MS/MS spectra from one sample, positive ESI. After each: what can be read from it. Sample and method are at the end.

dict(spectrum="F1", charge_state="1+", precursor_mz=205.0971, mz=[188.0706,170.0601,159.0918,149.0234,146.0600,144.0809,143.0729,142.0652,132.0808,130.0649,122.0684,121.0288,118.0654,117.0702,115.0545,91.0548,65.0393,57.0708], i=[87,7,9,50,100,21,6,4,10,3,3,7,45,4,3,3,4,6], annotation=["C11H10NO2+ (loss of NH3)","C11H8NO+ (loss of H2O + NH3)","C10H11N2+ tryptophan immonium","","C9H8NO+ (loss of C2H5NO)","C10H10N+ (loss of CH3NO2)","","C10H8N+ (loss of CH5NO2)","C9H10N+ (piece *Cc1c[nH]c2ccccc12)","C9H8N+ indolylmethyl (quinolinium)","","C7H5O2+ (loss of C4H8N2)","C8H8N+ (piece *c1c[nH]c2ccccc12)","C9H9+ (loss of C2H4N2O2)","C9H7+ (loss of C2H6N2O2)","C7H7+ (loss of C4H6N2O2)","","C4H9+ (loss of C7H4N2O2)"])
Annotation: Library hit: Tryptophan; C11H12N2O2; [M+H]+; c1cccc2[nH]cc(CC(N)C(=O)O)c12. Compound class: Organoheterocyclic compounds > Indoles and derivatives. Collision energy 27.5.

dict(spectrum="F2", charge_state="1+", precursor_mz=205.0971, mz=[188.0705,170.0603,159.0917,149.0233,147.0634,146.0600,144.0809,143.0730,142.0648,132.0808,130.0649,121.0286,118.0653,117.0700,115.0543], i=[86,8,10,16,2,100,23,5,5,10,3,2,41,2,2], annotation=["C11H10NO2+ (loss of NH3)","C11H8NO+ (loss of H2O + NH3)","C10H11N2+ tryptophan immonium","","","C9H8NO+ (loss of C2H5NO)","C10H10N+ (loss of CH3NO2)","","C10H8N+ (loss of CH5NO2)","C9H10N+ (piece *Cc1c[nH]c2ccccc12)","C9H8N+ indolylmethyl (quinolinium)","C7H5O2+ (loss of C4H8N2)","C8H8N+ (piece *c1c[nH]c2ccccc12)","C9H9+ (loss of C2H4N2O2)","C9H7+ (loss of C2H6N2O2)"])
Annotation: Putatively Tryptophan (C11H12N2O2, [M+H]+): NC(Cc1c[nH]c2ccccc12)C(=O)O. (Organoheterocyclic compounds > Indoles and derivatives). Collision energy 27.5.

dict(spectrum="F3", charge_state="1+", precursor_mz=205.1223, mz=[205.1222,187.1117,177.1273,163.1117,159.1168,149.0961,149.0598,145.1012,145.0648,135.0804,133.1012,121.1013,121.0651,107.0858,105.0702,93.0704,91.0547,55.0187], i=[100,16,58,32,35,36,17,28,51,20,16,16,28,24,21,19,20,29], annotation=["C13H17O2+ precursor","C13H15O+ (loss of H2O)","C12H17O+ (loss of CO)","C11H15O+ (loss of C2H2O)","C12H15+ (loss of CH2O2)","C10H13O+ (loss of C3H4O)","C9H9O2+ (loss of C4H8)","C11H13+ (loss of C2H4O2)","C10H9O+ (loss of C3H8O)","C9H11O+ (loss of C4H6O)","C10H13+ (loss of C3H4O2)","C9H13+ (loss of C4H4O2)","C8H9O+ (loss of C5H8O)","C8H11+ (loss of C5H6O2)","C8H9+ (loss of C5H8O2)","C7H9+ (loss of C6H8O2)","C7H7+ (loss of C6H10O2)","C3H3O+ (loss of C10H14O)"])
Annotation: Composition C13H17O2+; not identified further. Confidence 1.00. Collision energy 27.5.

dict(spectrum="F4", charge_state="1+", precursor_mz=205.1223, mz=[205.1222,187.1116,159.1168,149.0598,144.0934,135.0440,131.0856,123.1169,119.0857,117.0702,107.0859,105.0702,95.0860,93.0704,91.0548,81.0705,79.0549,67.0550], i=[81,59,100,20,20,29,45,31,38,33,36,49,57,29,34,31,26,27], annotation=["C13H17O2+ precursor","C13H15O+ (loss of H2O)","C12H15+ (loss of CH2O2)","C9H9O2+ (loss of C4H8)","C11H12+•","C8H7O2+ (loss of C5H10)","C10H11+ (loss of C3H6O2)","C9H15+ (loss of C4H2O2)","C9H11+ (loss of C4H6O2)","C9H9+ (loss of C4H8O2)","C8H11+ (loss of C5H6O2)","C8H9+ (loss of C5H8O2)","C7H11+ (loss of C6H6O2)","C7H9+ (loss of C6H8O2)","C7H7+ (loss of C6H10O2)","C6H9+ (loss of C7H8O2)","C6H7+ (loss of C7H10O2)","C5H7+ (loss of C8H10O2)"])
Annotation: Composition C13H17O2+; not identified further. Confidence 1.00. Collision energy 27.5.

dict(spectrum="F5", charge_state="1+", precursor_mz=205.1587, mz=[205.1587,187.1480,177.1638,175.1481,163.1479,161.1325,147.1168,145.1012,133.1012,131.0857,123.0807,121.1013,119.0857,107.0858,105.0702,95.0860,93.0704,69.0707], i=[100,50,26,42,26,34,26,71,37,21,21,55,51,65,42,41,28,29], annotation=["C14H21O+ precursor","C14H19+ (loss of H2O)","C13H21+ (loss of CO)","C13H19+ (loss of CH2O)","C12H19+ (loss of C2H2O)","C12H17+ (loss of C2H4O)","C11H15+ (loss of C3H6O)","C11H13+ (loss of C3H8O)","C10H13+ (loss of C4H8O)","C10H11+ (loss of C4H10O)","C8H11O+ (loss of C6H10)","C9H13+ (loss of C5H8O)","C9H11+ (loss of C5H10O)","C8H11+ (loss of C6H10O)","C8H9+ (loss of C6H12O)","C7H11+ (loss of C7H10O)","C7H9+ (loss of C7H12O)","C5H9+ (loss of C9H12O)"])
Annotation: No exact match. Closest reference: 5-hydroxyculmorin, CC1(C)C(O)CCC2(C)C3C(O)CC2(C)C(O)C31 ([M+H-2H2O]+ 219.1743), shifted by -14.0157 (-CH2). 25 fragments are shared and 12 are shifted. That gives C14H21O+. Collision energy 27.5.

dict(spectrum="F6", charge_state="1+", precursor_mz=205.1588, mz=[205.1587,187.1481,149.1325,149.0961,147.1168,135.1169,135.0805,121.1014,109.1015,107.0859,105.0703,95.0861,93.0704,91.0548,81.0705,79.0549,69.0707,67.0551], i=[100,15,23,20,17,14,34,76,14,33,10,23,37,9,39,14,29,9], annotation=["C14H21O+ precursor","C14H19+ (loss of H2O)","C11H17+ (loss of C3H4O)","C10H13O+ (loss of C4H8)","C11H15+ (loss of C3H6O)","C10H15+ (loss of C4H6O)","C9H11O+ (loss of C5H10)","C9H13+ (loss of C5H8O)","C8H13+ (loss of C6H8O)","C8H11+ (loss of C6H10O)","C8H9+ (loss of C6H12O)","C7H11+ (loss of C7H10O)","C7H9+ (loss of C7H12O)","C7H7+ (loss of C7H14O)","C6H9+ (loss of C8H12O)","C6H7+ (loss of C8H14O)","C5H9+ (loss of C9H12O)","C5H7+ (loss of C9H14O)"])
Annotation: Composition C14H21O+; not identified further. Confidence 1.00. Collision energy 27.5.
Candidates for C14H20O [M+H]+, with the chance of each: tetradeca-2,4,6,8-tetraenal, CCCCCC=CC=CC=CC=CC=O 0.08 | something else 0.92

dict(spectrum="F7", charge_state="1+", precursor_mz=205.1588, mz=[205.1587,190.1354,187.1481,177.1638,175.1117,163.1118,149.0961,147.1168,145.1012,135.0805,123.0807,121.1014,119.0858,107.0859,105.0703,95.0860,93.0704,69.0707], i=[100,8,13,8,8,8,20,16,8,30,8,13,9,13,9,9,8,16], annotation=["C14H21O+ precursor","C13H18O+•","C14H19+ (loss of H2O)","C13H21+ (loss of CO)","C12H15O+ (loss of C2H6)","C11H15O+ (loss of C3H6)","C10H13O+ (loss of C4H8)","C11H15+ (loss of C3H6O)","C11H13+ (loss of C3H8O)","C9H11O+ (loss of C5H10)","C8H11O+ (loss of C6H10)","C9H13+ (loss of C5H8O)","C9H11+ (loss of C5H10O)","C8H11+ (loss of C6H10O)","C8H9+ (loss of C6H12O)","C7H11+ (loss of C7H10O)","C7H9+ (loss of C7H12O)","C5H9+ (loss of C9H12O)"])
Annotation: Composition C14H21O+; not identified further. Confidence 1.00. Collision energy 27.5.

dict(spectrum="F8", charge_state="1+", precursor_mz=206.0447, mz=[206.0447,178.0498,150.0548,144.1017,132.0443], i=[36,100,3,2,3], annotation=["C10H8NO4+ precursor","C9H8NO3+ (loss of CO)","","",""])
Annotation: Ion C10H8NO4+, likely [M+H]+ of C10H7NO4; structure open. Class: Quinolines and derivatives. Confidence 0.98. Collision energy 27.5.
Candidates for C10H7NO4 [M+H]+, with the chance of each: xanthurenic acid, O=C(O)c1cc(O)c2cccc(O)c2n1 0.30 | (8-hydroxy-4-oxo-1H-quinolin-2-yl) formate, O=COc1cc(=O)c2cccc(O)c2[nH]1 0.05 | 6-hydroxykynurenic acid, O=C(O)c1cc(=O)c2cc(O)ccc2[nH]1 0.05 | something else 0.60

dict(spectrum="F9", charge_state="1+", precursor_mz=206.1177, mz=[206.1176,191.0940,190.0862,188.1068,161.1198,160.1121,146.0964], i=[100,5,8,1,6,1,1], annotation=["C12H16NO2+ precursor","C11H13NO2+•","C11H12NO2+ (loss of CH4)","C12H14NO+ (loss of H2O)","C11H15N+•","C11H14N+ (loss of CH2O2)","C10H12N+ (loss of C2H4O2)"])
Annotation: Composition C12H16NO2+; not identified further. Confidence 0.99. Collision energy 27.5.
Candidates for C12H16NO2 [M]+, with the chance of each: [4-(2-carboxyethenyl)phenyl]-trimethylazanium, C[N+](C)(C)c1ccc(C=CC(=O)O)cc1 0.20 | something else 0.80

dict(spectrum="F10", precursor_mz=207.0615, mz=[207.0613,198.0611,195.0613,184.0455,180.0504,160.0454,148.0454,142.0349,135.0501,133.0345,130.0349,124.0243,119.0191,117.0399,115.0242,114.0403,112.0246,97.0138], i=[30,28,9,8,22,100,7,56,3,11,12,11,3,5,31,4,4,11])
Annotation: No confident match or formula. Collision energy 27.5.

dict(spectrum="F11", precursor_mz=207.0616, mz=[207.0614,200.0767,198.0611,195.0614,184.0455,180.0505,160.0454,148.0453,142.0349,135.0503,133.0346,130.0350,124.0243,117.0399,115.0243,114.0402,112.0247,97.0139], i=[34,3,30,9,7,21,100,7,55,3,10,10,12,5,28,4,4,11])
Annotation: Unknown. Collision energy 27.5.

dict(spectrum="F12", charge_state="1+", precursor_mz=207.0652, mz=[207.0650,192.0417,179.0703,175.0389,174.0311,164.0468,157.0398,149.0232,147.1166,147.0439,146.0361,132.0206,119.0493,118.0415,105.0702,91.0547,89.0391,65.0393], i=[46,16,9,90,4,5,9,11,5,76,7,7,96,7,4,100,5,11], annotation=["C11H11O4+ precursor","C10H8O4+•","C10H11O3+ (loss of CO)","C10H7O3+ (loss of CH4O)","","","","C8H5O3+ (loss of C3H6O)","","C9H7O2+ coumaroyl acylium","","","C8H7O+ (loss of C3H4O3)","","","C7H7+ benzyl/tropylium","C7H5+ (loss of C4H6O4)","C5H5+ (loss of C6H6O4)"])
Annotation: [M+H-H2O]+, C11H12O5, COc1cc(C=CC(=O)O)cc(OC)c1O, Sinapic acid [level 2]. (Phenylpropanoids and polyketides > Cinnamic acids and derivatives). Collision energy 27.5.

dict(spectrum="F13", charge_state="1+", precursor_mz=207.0653, mz=[207.0651,192.0417,179.0703,175.0390,174.0311,164.0467,157.0398,149.0234,147.0441,146.0362,136.0520,135.0440,132.0206,119.0494,118.0417,91.0548,89.0393,65.0394], i=[31,12,7,81,3,5,11,12,76,4,3,4,9,96,7,100,4,9], annotation=["C11H11O4+ precursor","C10H8O4+•","C10H11O3+ (loss of CO)","C10H7O3+ (loss of CH4O)","","","","C8H5O3+ (loss of C3H6O)","C9H7O2+ coumaroyl acylium","","","C8H7O2+ (loss of C3H4O2)","","C8H7O+ (loss of C3H4O3)","","C7H7+ benzyl/tropylium","C7H5+ (loss of C4H6O4)","C5H5+ (loss of C6H6O4)"])
Annotation: Putatively Sinapic acid (C11H12O5, [M+H-H2O]+): c1(C=CC(=O)O)cc(OC)c(O)c(OC)c1. (Phenylpropanoids and polyketides > Cinnamic acids and derivatives). Collision energy 27.5.

dict(spectrum="F14", charge_state="1+", precursor_mz=207.1015, mz=[207.1013,192.0933,189.1273,189.0909,161.0961,147.1166,147.0804,145.0648,143.0856,133.1012,129.0701,128.0620,121.0650,119.0857,105.0702,93.0703,91.0548,81.0341], i=[21,16,29,31,63,22,100,22,31,33,30,16,17,74,48,15,36,15], annotation=["C12H15O3+ precursor","","","C12H13O2+ (loss of H2O)","C11H13O+ (loss of CH2O2)","","C10H11O+ (loss of C2H4O2)","C10H9O+ (loss of C2H6O2)","C11H11+ (loss of CH2O2 + H2O)","C10H13+ (loss of C2H2O3)","C10H9+ (loss of C2H6O3)","C10H8+•","C8H9O+ (loss of C4H6O2)","C9H11+ (loss of C3H4O3)","C8H9+ (loss of C4H6O3)","C7H9+ (loss of C5H6O3)","C7H7+ (loss of C5H8O3)","C5H5O+ (loss of C7H10O2)"])
Annotation: Composition C12H15O3+; not identified further. Confidence 1.00. Collision energy 27.5.

dict(spectrum="F15", charge_state="1+", precursor_mz=207.1017, mz=[207.1009,192.0934,189.1273,189.0911,161.1323,161.0961,147.1168,147.0804,145.0648,143.0856,137.0960,133.1012,129.0700,128.0621,121.0651,119.0858,105.0702,91.0548], i=[23,32,65,35,22,63,33,100,24,36,19,31,24,20,18,80,52,32], annotation=["C12H15O3+ precursor","","","C12H13O2+ (loss of H2O)","","C11H13O+ (loss of CH2O2)","","C10H11O+ (loss of C2H4O2)","C10H9O+ (loss of C2H6O2)","C11H11+ (loss of CH2O2 + H2O)","C9H13O+ (loss of C3H2O2)","C10H13+ (loss of C2H2O3)","C10H9+ (loss of C2H6O3)","C10H8+•","C8H9O+ (loss of C4H6O2)","C9H11+ (loss of C3H4O3)","C8H9+ (loss of C4H6O3)","C7H7+ (loss of C5H8O3)"])
Annotation: Composition C12H15O3+; not identified further. Confidence 1.00. Collision energy 27.5.

dict(spectrum="F16", charge_state="1+", precursor_mz=207.1380, mz=[207.1378,189.1274,156.0932,149.0961,147.1167,147.0804,131.0858,125.0598,123.1170,121.1014,119.0857,109.1015,107.0859,105.0702,93.0704,91.0547,85.0290,81.0705], i=[53,28,10,18,32,11,10,11,58,21,28,17,12,30,11,13,100,20], annotation=["C13H19O2+ precursor","C13H17O+ (loss of H2O)","C12H12+•","C10H13O+ (loss of C3H6O)","C11H15+ (loss of C2H4O2)","C10H11O+ (loss of C3H8O)","C10H11+ (loss of C3H8O2)","C7H9O2+ (loss of C6H10)","C9H15+ (loss of C4H4O2)","C9H13+ (loss of C4H6O2)","C9H11+ (loss of C4H8O2)","C8H13+ (loss of C5H6O2)","C8H11+ (loss of C5H8O2)","C8H9+ (loss of C5H10O2)","C7H9+ (loss of C6H10O2)","C7H7+ (loss of C6H12O2)","C4H5O2+ (loss of C9H14)","C6H9+ (loss of C7H10O2)"])
Annotation: Composition C13H19O2+; not identified further. Confidence 1.00. Collision energy 27.5.

dict(spectrum="F17", charge_state="1+", precursor_mz=207.1380, mz=[207.1379,189.1272,171.1167,161.1325,147.1167,145.1010,133.1012,129.0699,119.0857,107.0858,105.0702,95.0496,93.0704,91.0547,81.0705,79.0549,67.0550,55.0551], i=[26,11,22,30,58,9,11,11,20,13,34,22,100,59,22,49,27,9], annotation=["C13H19O2+ precursor","C13H17O+ (loss of H2O)","C13H15+ (loss of 2 H2O)","C12H17+ (loss of CH2O2)","C11H15+ (loss of C2H4O2)","C11H13+ (loss of C2H6O2)","C10H13+ (loss of C3H6O2)","C10H9+ (loss of C3H10O2)","C9H11+ (loss of C4H8O2)","C8H11+ (loss of C5H8O2)","C8H9+ (loss of C5H10O2)","C6H7O+ (loss of C7H12O)","C7H9+ (loss of C6H10O2)","C7H7+ (loss of C6H12O2)","C6H9+ (loss of C7H10O2)","C6H7+ (loss of C7H12O2)","C5H7+ (loss of C8H12O2)","C4H7+ (loss of C9H12O2)"])
Annotation: Composition C13H19O2+; not identified further. Confidence 1.00. Collision energy 27.5.

dict(spectrum="F18", charge_state="1+", precursor_mz=209.0808, mz=[209.0803,149.0952,149.0597,147.0438,131.0854,131.0490,126.0106,121.0650,107.0495,105.0451,103.0547,95.0496,93.0704,91.0547,79.0549,77.0393,55.0187,53.0396], i=[42,2,83,3,2,5,9,100,2,4,8,9,12,18,5,2,4,2], annotation=["C11H13O4+ precursor","","C9H9O2+ (loss of C2H4O2)","","","C9H7O+ (loss of C2H6O3)","","C8H9O+ (loss of C3H4O3)","","","C8H7+ (loss of C3H6O4)","C6H7O+ (loss of C5H6O3)","C7H9+ (loss of C4H4O4)","C7H7+ (loss of C4H6O4)","C6H7+ (loss of C5H6O4)","","",""])
Annotation: Composition C11H13O4+; not identified further. Confidence 1.00. Collision energy 27.5.

dict(spectrum="F19", charge_state="1+", precursor_mz=209.0808, mz=[167.0703,150.0631,149.0962,149.0597,139.0754,134.0360,121.0650,107.0496,105.0451,103.0546,95.0497,93.0704,91.0548,81.0342,79.0550,77.0391], i=[19,2,2,100,2,2,83,4,4,3,11,45,21,3,5,3], annotation=["C9H11O3+ (loss of C2H2O)","","","C9H9O2+ (loss of C2H4O2)","","","C8H9O+ (loss of C3H4O3)","","","","C6H7O+ (loss of C5H6O3)","C7H9+ (loss of C4H4O4)","C7H7+ (loss of C4H6O4)","","C6H7+ (loss of C5H6O4)",""])
Annotation: Composition C11H13O4+; not identified further. Confidence 1.00. Collision energy 27.5.

dict(spectrum="F20", charge_state="1+", precursor_mz=209.1171, mz=[209.1173,191.1065,173.0960,163.1117,145.1010,135.1168,121.1014,121.0650,117.0700,109.0651,107.0859,105.0702,95.0496,93.0703,91.0546,81.0705,69.0342,67.0550], i=[15,40,25,100,87,17,19,16,12,14,31,43,39,29,16,15,20,18], annotation=["C12H17O3+ precursor","C12H15O2+ (loss of H2O)","C12H13O+ (loss of 2 H2O)","C11H15O+ (loss of CH2O2)","C11H13+ (loss of CH2O2 + H2O)","C10H15+ (loss of C2H2O3)","C9H13+ (loss of C3H4O3)","C8H9O+ (loss of C4H8O2)","C9H9+ (loss of C3H8O3)","C7H9O+ (loss of C5H8O2)","C8H11+ (loss of C4H6O3)","C8H9+ (loss of C4H8O3)","C6H7O+ (loss of C6H10O2)","C7H9+ (loss of C5H8O3)","C7H7+ (loss of C5H10O3)","C6H9+ (loss of C6H8O3)","C4H5O+ (loss of C8H12O2)","C5H7+ (loss of C7H10O3)"])
Annotation: Composition C12H17O3+; not identified further. Confidence 1.00. Collision energy 27.5.

dict(spectrum="F21", charge_state="1+", precursor_mz=209.1172, mz=[209.1172,191.1066,165.0911,163.1116,149.0960,149.0597,145.1012,131.0856,121.1014,121.0649,107.0859,107.0494,105.0703,93.0704,91.0548,79.0549,71.0499,67.0550], i=[67,52,16,38,100,21,42,75,25,34,40,33,22,40,28,45,18,18], annotation=["C12H17O3+ precursor","C12H15O2+ (loss of H2O)","C10H13O2+ (loss of C2H4O)","C11H15O+ (loss of CH2O2)","C10H13O+ (loss of C2H4O2)","C9H9O2+ (loss of C3H8O)","C11H13+ (loss of CH2O2 + H2O)","C10H11+ (loss of C2H6O3)","C9H13+ (loss of C3H4O3)","C8H9O+ (loss of C4H8O2)","C8H11+ (loss of C4H6O3)","C7H7O+ (loss of C5H10O2)","C8H9+ (loss of C4H8O3)","C7H9+ (loss of C5H8O3)","C7H7+ (loss of C5H10O3)","C6H7+ (loss of C6H10O3)","C4H7O+ (loss of C8H10O2)","C5H7+ (loss of C7H10O3)"])
Annotation: Composition C12H17O3+; not identified further. Confidence 1.00. Collision energy 27.5.

dict(spectrum="F22", charge_state="1+", precursor_mz=209.1536, mz=[209.1535,191.1430,173.1324,167.1431,163.1484,145.1015,137.0965,135.1169,123.1168,121.1014,119.0858,109.1015,107.0860,95.0860,93.0705,81.0706,67.0551,57.0344], i=[87,35,21,18,8,5,7,14,5,8,8,100,14,30,8,10,23,40], annotation=["C13H21O2+ precursor","C13H19O+ (loss of H2O)","C13H17+ (loss of 2 H2O)","C11H19O+ (loss of C2H2O)","C12H19+ (loss of CH2O2)","C11H13+ (loss of C2H8O2)","C9H13O+ (loss of C4H8O)","C10H15+ (loss of C3H6O2)","C9H15+ (loss of C4H6O2)","C9H13+ (loss of C4H8O2)","C9H11+ (loss of C4H10O2)","C8H13+ (loss of C5H8O2)","C8H11+ (loss of C5H10O2)","C7H11+ (loss of C6H10O2)","C7H9+ (loss of C6H12O2)","C6H9+ (loss of C7H12O2)","C5H7+ (loss of C8H14O2)","C3H5O+ (loss of C10H16O)"])
Annotation: Composition C13H21O2+; not identified further. Confidence 1.00. Collision energy 27.5.

dict(spectrum="F23", charge_state="1+", precursor_mz=209.1537, mz=[209.1534,167.1431,151.1117,125.0962,123.1170,121.1012,111.0807,109.1015,109.0651,107.0858,97.0653,95.0496,93.0705,83.0862,83.0498,81.0705,67.0550,55.0551], i=[35,74,36,15,15,14,12,28,40,23,15,20,13,41,100,18,14,86], annotation=["C13H21O2+ precursor","C11H19O+ (loss of C2H2O)","C10H15O+ (loss of C3H6O)","C8H13O+ (loss of C5H8O)","C9H15+ (loss of C4H6O2)","C9H13+ (loss of C4H8O2)","C7H11O+ (loss of C6H10O)","C8H13+ (loss of C5H8O2)","C7H9O+ (loss of C6H12O)","C8H11+ (loss of C5H10O2)","C6H9O+ (loss of C7H12O)","C6H7O+ (loss of C7H14O)","C7H9+ (loss of C6H12O2)","C6H11+ (loss of C7H10O2)","C5H7O+ (loss of C8H14O)","C6H9+ (loss of C7H12O2)","C5H7+ (loss of C8H14O2)","C4H7+ (loss of C9H14O2)"])
Annotation: Composition C13H21O2+; not identified further. Confidence 1.00. Collision energy 27.5.

dict(spectrum="F24", charge_state="1+", precursor_mz=211.1328, mz=[211.1318,193.1223,175.1116,157.1012,147.1166,131.0854,119.0857,105.0702,95.0496,93.0703,91.0547,83.0861,83.0497,81.0705,81.0341,79.0549,67.0550,55.0551], i=[15,34,16,16,14,15,19,25,37,21,35,36,52,37,100,36,29,48], annotation=["C12H19O3+ precursor","C12H17O2+ (loss of H2O)","C12H15O+ (loss of 2 H2O)","C12H13+ (loss of 3 H2O)","C11H15+ (loss of CH2O2 + H2O)","C10H11+ (loss of C2H8O3)","C9H11+ (loss of C3H8O3)","C8H9+ (loss of C4H10O3)","C6H7O+ (loss of C6H12O2)","C7H9+ (loss of C5H10O3)","C7H7+ (loss of C5H12O3)","C6H11+ (loss of C6H8O3)","C5H7O+ (loss of C7H12O2)","C6H9+ (loss of C6H10O3)","C5H5O+ (loss of C7H14O2)","C6H7+ (loss of C6H12O3)","C5H7+ (loss of C7H12O3)","C4H7+ (loss of C8H12O3)"])
Annotation: Composition C12H19O3+; not identified further. Confidence 1.00. Collision energy 27.5.
Candidates for C12H18O3 [M+H]+, with the chance of each: 2-furan-octanoic acid, O=C(O)CCCCCCCc1ccco1 0.47 | something else 0.53

dict(spectrum="F25", charge_state="1+", precursor_mz=211.1328, mz=[193.1223,175.1117,157.1013,147.1169,119.0859,111.0808,105.0701,95.0859,95.0497,93.0704,91.0548,83.0862,83.0497,81.0705,81.0341,79.0549,67.0550,55.0551], i=[36,15,16,16,19,14,24,13,35,16,34,33,52,40,100,37,28,42], annotation=["C12H17O2+ (loss of H2O)","C12H15O+ (loss of 2 H2O)","C12H13+ (loss of 3 H2O)","C11H15+ (loss of CH2O2 + H2O)","C9H11+ (loss of C3H8O3)","C7H11O+ (loss of C5H8O2)","C8H9+ (loss of C4H10O3)","C7H11+ (loss of C5H8O3)","C6H7O+ (loss of C6H12O2)","C7H9+ (loss of C5H10O3)","C7H7+ (loss of C5H12O3)","C6H11+ (loss of C6H8O3)","C5H7O+ (loss of C7H12O2)","C6H9+ (loss of C6H10O3)","C5H5O+ (loss of C7H14O2)","C6H7+ (loss of C6H12O3)","C5H7+ (loss of C7H12O3)","C4H7+ (loss of C8H12O3)"])
Annotation: Composition C12H19O3+; not identified further. Confidence 1.00. Collision energy 27.5.
Candidates for C12H18O3 [M+H]+, with the chance of each: 2-furan-octanoic acid, O=C(O)CCCCCCCc1ccco1 0.47 | something else 0.53

dict(spectrum="F26", charge_state="1+", precursor_mz=211.1481, mz=[211.1480,196.1247,196.0884,183.1168,182.1090,181.1010,170.1090,169.1012,168.0933,167.0855,166.0776,156.0931,155.0855,154.0777,153.0698,143.0857,141.0698,119.0860], i=[100,33,5,32,26,26,4,32,14,17,2,2,10,4,5,3,5,3], annotation=["C16H19+ precursor","C15H16+•","","C14H15+ (loss of C2H4)","C14H14+•","C14H13+ (loss of C2H6)","C13H14+•","C13H13+ (loss of C3H6)","C13H12+•","C13H11+ (loss of C3H8)","","","C12H11+ (loss of C4H8)","C12H10+•","C12H9+ (loss of C4H10)","C11H11+ (loss of C5H8)","C11H9+ (loss of C5H10)","C9H11+ (loss of C7H8)"])
Annotation: Composition C16H19+; not identified further. Confidence 0.99. Collision energy 27.5.

dict(spectrum="F27", charge_state="1+", precursor_mz=211.1691, mz=[211.1691,193.1587,175.1481,153.1274,149.1323,135.1168,133.1011,123.1169,121.1013,119.0858,109.1015,107.0859,97.0652,95.0860,93.0704,81.0705,71.0499,69.0706], i=[100,15,48,23,18,86,35,80,28,34,23,38,22,54,41,41,65,36], annotation=["C13H23O2+ precursor","C13H21O+ (loss of H2O)","C13H19+ (loss of 2 H2O)","C10H17O+ (loss of C3H6O)","C11H17+ (loss of C2H6O2)","C10H15+ (loss of C3H8O2)","C10H13+ (loss of C3H10O2)","C9H15+ (loss of C4H8O2)","C9H13+ (loss of C4H10O2)","","C8H13+ (loss of C5H10O2)","C8H11+ (loss of C5H12O2)","C6H9O+ (loss of C7H14O)","C7H11+ (loss of C6H12O2)","C7H9+ (loss of C6H14O2)","C6H9+ (loss of C7H14O2)","C4H7O+ (loss of C9H16O)","C5H9+ (loss of C8H14O2)"])
Annotation: Ion C13H23O2+, likely [M+H]+ of C13H22O2; structure open. Confidence 0.97. Collision energy 27.5.

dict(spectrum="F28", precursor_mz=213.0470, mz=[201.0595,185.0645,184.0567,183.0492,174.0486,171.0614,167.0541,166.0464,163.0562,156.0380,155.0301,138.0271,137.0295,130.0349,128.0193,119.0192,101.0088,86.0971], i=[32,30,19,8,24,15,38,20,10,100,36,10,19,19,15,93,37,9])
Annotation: No confident match or formula. Collision energy 27.5.

dict(spectrum="F29", charge_state="1+", precursor_mz=213.1484, mz=[213.1481,195.1378,125.0962,109.1014,107.0858,97.1016,97.0652,95.0859,93.0704,87.0446,83.0861,81.0705,79.0549,71.0499,69.0706,67.0550,55.0550,55.0187], i=[100,43,43,16,21,67,96,13,19,10,47,33,20,67,14,27,74,14], annotation=["C12H21O3+ precursor","C12H19O2+ (loss of H2O)","C8H13O+ (loss of C4H8O2)","C8H13+ (loss of C4H8O3)","C8H11+ (loss of C4H10O3)","C7H13+ (loss of C5H8O3)","C6H9O+ (loss of C6H12O2)","C7H11+ (loss of C5H10O3)","C7H9+ (loss of C5H12O3)","C4H7O2+ (loss of C8H14O)","C6H11+ (loss of C6H10O3)","C6H9+ (loss of C6H12O3)","C6H7+ (loss of C6H14O3)","C4H7O+ (loss of C8H14O2)","C5H9+ (loss of C7H12O3)","C5H7+ (loss of C7H14O3)","C4H7+ (loss of C8H14O3)","C3H3O+ (loss of C9H18O2)"])
Annotation: Composition C12H21O3+; not identified further. Confidence 1.00. Collision energy 27.5.

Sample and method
Species named by the depositors: Leonurus japonicus
Instrument: Q Exactive
Data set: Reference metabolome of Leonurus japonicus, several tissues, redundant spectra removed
